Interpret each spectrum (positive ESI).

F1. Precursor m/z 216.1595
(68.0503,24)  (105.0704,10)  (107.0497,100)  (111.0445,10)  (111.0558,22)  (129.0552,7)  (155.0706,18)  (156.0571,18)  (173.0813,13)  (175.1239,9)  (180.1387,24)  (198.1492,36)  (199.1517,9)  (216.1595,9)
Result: C11H22NO3+; most likely C11H21NO3 as [M+H]+. No structure assigned. Confidence 0.93. RT 8.6 min.
Peak assignments: 68.0503 C4H6N+ | 105.0704 C8H9+ | 107.0497 C7H7O+ | 111.0445 C6H7O2+ | 129.0552 C6H9O3+ (loss of C5H13N) | 180.1387 C11H18NO+ (loss of 2 H2O) | 198.1492 C11H20NO2+ (loss of H2O) | 216.1595 C11H22NO3+ precursor

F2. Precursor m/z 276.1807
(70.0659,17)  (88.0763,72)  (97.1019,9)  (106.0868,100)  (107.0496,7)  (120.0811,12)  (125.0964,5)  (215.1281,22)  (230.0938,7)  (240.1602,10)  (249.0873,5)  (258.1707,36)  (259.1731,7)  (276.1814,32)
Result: C13H26NO5+; most likely C13H25NO5 as [M+H]+. No structure assigned. Confidence 0.96. RT 8.5 min.
Chance of each structure for C13H25NO5 [M+H]+: O=C(O)CCCCCCCC(=O)OCCNCCO (in silico), p=0.19 | O=C(O)CCCCCCCC(=O)N(CCO)CCO (in silico), p=0.05 | other, p=0.76
Peak assignments: 70.0659 C4H8N+ | 88.0763 C4H10NO+ | 97.1019 C7H13+ | 106.0868 C4H12NO2+ | 107.0496 C7H7O+ | 120.0811 C8H10N+ | 125.0964 C8H13O+ | 215.1281 C11H19O4+ (loss of C2H7NO) | 240.1602 C13H22NO3+ (loss of 2 H2O) | 258.1707 C13H24NO4+ (loss of H2O) | 276.1814 C13H26NO5+ precursor

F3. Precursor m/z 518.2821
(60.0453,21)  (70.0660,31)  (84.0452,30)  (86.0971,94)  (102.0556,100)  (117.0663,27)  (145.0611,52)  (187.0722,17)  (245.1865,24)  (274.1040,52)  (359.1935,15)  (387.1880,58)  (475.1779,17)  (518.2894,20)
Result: C22H40N5O9+; most likely C22H39N5O9 as [M+H]+. No structure assigned. Confidence 0.99. RT 8.5 min.
Peak assignments: 60.0453 C2H6NO+ | 70.0660 C4H8N+ | 84.0452 C4H6NO+ | 86.0971 C5H12N+ | 102.0556 C4H8NO2+ | 117.0663 C4H9N2O2+ | 145.0611 C5H9N2O3+ | 187.0722 C7H11N2O4+ | 245.1865 C12H25N2O3+ | 274.1040 C10H16N3O6+ | 359.1935 C15H27N4O6+ | 387.1880 C16H27N4O7+ | 518.2894 C22H40N5O9+ precursor

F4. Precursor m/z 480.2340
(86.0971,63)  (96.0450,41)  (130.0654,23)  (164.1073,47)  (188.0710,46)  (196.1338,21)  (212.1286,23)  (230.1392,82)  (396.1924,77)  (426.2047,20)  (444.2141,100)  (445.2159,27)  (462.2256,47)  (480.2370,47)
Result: C23H34N3O8+; most likely C23H33N3O8 as [M+H]+. No structure assigned. Confidence 0.91. RT 8.4 min.
Chance of each structure for C23H33N3O8 [M+H]+: CC(C)CC(NCC(=O)C(O)C(O)C(O)CO)C(=O)NC(Cc1c[nH]c2ccccc12)C(=O)O (in silico), p=0.15 | CCC(C)C(NCC(=O)C(O)C(O)C(O)CO)C(=O)NC(Cc1c[nH]c2ccccc12)C(=O)O (in silico), p=0.04 | other, p=0.81
Peak assignments: 86.0971 C5H12N+ | 96.0450 C5H6NO+ | 130.0654 C9H8N+ | 164.1073 C10H14NO+ | 188.0710 C11H10NO2+ | 196.1338 C11H18NO2+ | 212.1286 C11H18NO3+ | 230.1392 C11H20NO4+ | 396.1924 C22H26N3O4+ (loss of CH8O4) | 426.2047 C23H28N3O5+ (loss of 3 H2O) | 444.2141 C23H30N3O6+ (loss of 2 H2O) | 462.2256 C23H32N3O7+ (loss of H2O) | 480.2370 C23H34N3O8+ precursor

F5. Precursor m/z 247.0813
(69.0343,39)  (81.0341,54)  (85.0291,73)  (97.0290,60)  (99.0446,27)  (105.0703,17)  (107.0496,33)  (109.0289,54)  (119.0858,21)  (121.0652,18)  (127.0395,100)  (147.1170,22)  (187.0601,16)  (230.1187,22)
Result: The ion is C10H15O7+. Confidence 0.99. RT 8.4 min.
Peak assignments: 69.0343 C4H5O+ | 81.0341 C5H5O+ | 85.0291 C4H5O2+ | 97.0290 C5H5O2+ | 99.0446 C5H7O2+ | 105.0703 C8H9+ | 107.0496 C7H7O+ | 109.0289 C6H5O2+ | 121.0652 C8H9O+ | 127.0395 C6H7O3+ | 187.0601 C8H11O5+ (loss of C2H4O2)

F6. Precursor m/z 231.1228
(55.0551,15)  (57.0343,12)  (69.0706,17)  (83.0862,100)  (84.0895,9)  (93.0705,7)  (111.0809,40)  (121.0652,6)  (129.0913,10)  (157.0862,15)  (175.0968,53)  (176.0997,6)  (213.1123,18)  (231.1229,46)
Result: C11H19O5+; most likely C11H18O5 as [M+H]+. No structure assigned. Confidence 0.85. RT 8.5 min.
Chance of each structure for C11H18O5 [M+H]+: 8-(oxiran-2-ylmethoxy)-8-oxooctanoic acid, O=C(O)CCCCCCC(=O)OCC1CO1, p=0.29 | other, p=0.71
Peak assignments: 55.0551 C4H7+ | 57.0343 C3H5O+ | 69.0706 C5H9+ | 83.0862 C6H11+ | 93.0705 C7H9+ | 111.0809 C7H11O+ | 121.0652 C8H9O+ | 129.0913 C7H13O2+ | 157.0862 C8H13O3+ (loss of C3H6O2) | 175.0968 C8H15O4+ (loss of C3H4O) | 213.1123 C11H17O4+ (loss of H2O) | 231.1229 C11H19O5+ precursor

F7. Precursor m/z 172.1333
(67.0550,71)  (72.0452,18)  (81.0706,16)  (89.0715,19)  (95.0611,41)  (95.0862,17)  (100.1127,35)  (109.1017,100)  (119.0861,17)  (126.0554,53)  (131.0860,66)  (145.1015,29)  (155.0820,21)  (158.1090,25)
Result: The ion is C9H18NO2+. Confidence 1.00. RT 8.4 min.
Peak assignments: 67.0550 C5H7+ | 81.0706 C6H9+ (loss of C3H9NO2) | 95.0862 C7H11+ (loss of C2H7NO2) | 109.1017 C8H13+ (loss of CH5NO2) | 119.0861 C9H11+ (loss of 2 H2O + NH3)

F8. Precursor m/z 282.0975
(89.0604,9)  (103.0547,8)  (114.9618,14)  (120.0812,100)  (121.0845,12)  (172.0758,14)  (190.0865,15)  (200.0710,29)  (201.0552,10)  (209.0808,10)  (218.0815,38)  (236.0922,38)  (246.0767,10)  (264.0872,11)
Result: C13H16NO6+; most likely C13H15NO6 as [M+H]+. No structure assigned. Class: Carboxylic acids and derivatives. Confidence 0.96. RT 8.6 min.
Chance of each structure for C13H15NO6 [M+H]+: O=C(O)CC(O)C(=O)NC(Cc1ccccc1)C(=O)O (in silico), p=0.15 | O=C(CC(O)C(=O)O)NC(Cc1ccccc1)C(=O)O (in silico), p=0.07 | other, p=0.78
Peak assignments: 89.0604 C4H9O2+ | 103.0547 C8H7+ | 120.0812 C8H10N+ | 172.0758 C11H10NO+ | 190.0865 C11H12NO2+ (loss of C2H4O4) | 200.0710 C12H10NO2+ (loss of CH6O4) | 201.0552 C12H9O3+ (loss of CH7NO3) | 209.0808 C11H13O4+ (loss of C2H3NO2) | 218.0815 C12H12NO3+ (loss of CH2O2 + H2O) | 236.0922 C12H14NO4+ (loss of CH2O2) | 246.0767 C13H12NO4+ (loss of 2 H2O) | 264.0872 C13H14NO5+ (loss of H2O)

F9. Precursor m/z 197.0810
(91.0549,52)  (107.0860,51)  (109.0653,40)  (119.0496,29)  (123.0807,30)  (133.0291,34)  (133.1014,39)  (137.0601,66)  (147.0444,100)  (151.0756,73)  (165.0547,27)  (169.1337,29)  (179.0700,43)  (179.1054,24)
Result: C10H13O4+; most likely C10H12O4 as [M+H]+. No structure assigned. Confidence 0.84. RT 8.6 min.
Peak assignments: 91.0549 C7H7+ | 107.0860 C8H11+ (loss of C2H2O4) | 109.0653 C7H9O+ (loss of C3H4O3) | 119.0496 C8H7O+ (loss of C2H6O3) | 123.0807 C8H11O+ (loss of C2H2O3) | 133.0291 C8H5O2+ (loss of C2H8O2) | 137.0601 C8H9O2+ (loss of C2H4O2) | 147.0444 C9H7O2+ (loss of CH6O2) | 151.0756 C9H11O2+ (loss of CH2O2) | 165.0547 C9H9O3+ (loss of CH4O)

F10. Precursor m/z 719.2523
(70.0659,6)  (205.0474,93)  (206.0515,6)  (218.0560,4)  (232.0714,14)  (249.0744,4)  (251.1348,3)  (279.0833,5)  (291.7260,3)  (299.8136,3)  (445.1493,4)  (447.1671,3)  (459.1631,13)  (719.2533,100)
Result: C33H44NaO16+; most likely C33H44O16 as [M+Na]+. No structure assigned. Confidence 0.91. RT 8.6 min.
Chance of each structure for C33H44O16 [M+Na]+: COc1cc(C(O)C(CO)Oc2c(OC)cc(C(O)C(CO)Oc3c(OC)cc(C(O)C(O)CO)cc3OC)cc2OC)cc(OC)c1O (in silico), p=0.21 | other, p=0.79
Peak assignments: 205.0474 C9H10NaO4+ | 232.0714 C11H13NaO4+• | 249.0744 C11H14NaO5+ | 445.1493 C21H26NaO9+ | 459.1631 C22H28NaO9+ | 719.2533 C33H44NaO16+ precursor

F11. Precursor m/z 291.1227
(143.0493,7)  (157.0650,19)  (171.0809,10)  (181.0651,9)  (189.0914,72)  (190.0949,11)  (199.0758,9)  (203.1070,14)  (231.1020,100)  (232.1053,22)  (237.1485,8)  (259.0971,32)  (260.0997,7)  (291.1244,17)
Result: C16H19O5+; most likely C16H18O5 as [M+H]+. No structure assigned. Confidence 0.87. RT 8.6 min.
Peak assignments: 143.0493 C10H7O+ | 157.0650 C11H9O+ | 171.0809 C12H11O+ | 181.0651 C13H9O+ | 189.0914 C12H13O2+ | 199.0758 C13H11O2+ (loss of C3H8O3) | 203.1070 C13H15O2+ (loss of C3H4O3) | 231.1020 C14H15O3+ (loss of C2H4O2) | 259.0971 C15H15O4+ (loss of CH4O) | 291.1244 C16H19O5+ precursor

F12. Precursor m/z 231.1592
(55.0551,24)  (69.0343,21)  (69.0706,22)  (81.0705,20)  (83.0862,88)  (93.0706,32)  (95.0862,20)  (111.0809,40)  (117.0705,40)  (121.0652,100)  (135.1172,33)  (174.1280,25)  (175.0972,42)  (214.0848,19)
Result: Best formula C12H22O4 as [M+H]+; not identified further. RT 8.4 min.
Peak assignments: 55.0551 C4H7+ | 69.0343 C4H5O+ | 69.0706 C5H9+ | 81.0705 C6H9+ | 83.0862 C6H11+ | 93.0706 C7H9+ | 95.0862 C7H11+ | 111.0809 C7H11O+ | 117.0705 C9H9+ | 121.0652 C8H9O+ | 135.1172 C10H15+ (loss of C2H8O4) | 175.0972 C8H15O4+ (loss of C4H8)

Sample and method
Sample origin: Cyrtopodium glutiniferum
Mass spectrometer: Q Exactive Plus
Preparation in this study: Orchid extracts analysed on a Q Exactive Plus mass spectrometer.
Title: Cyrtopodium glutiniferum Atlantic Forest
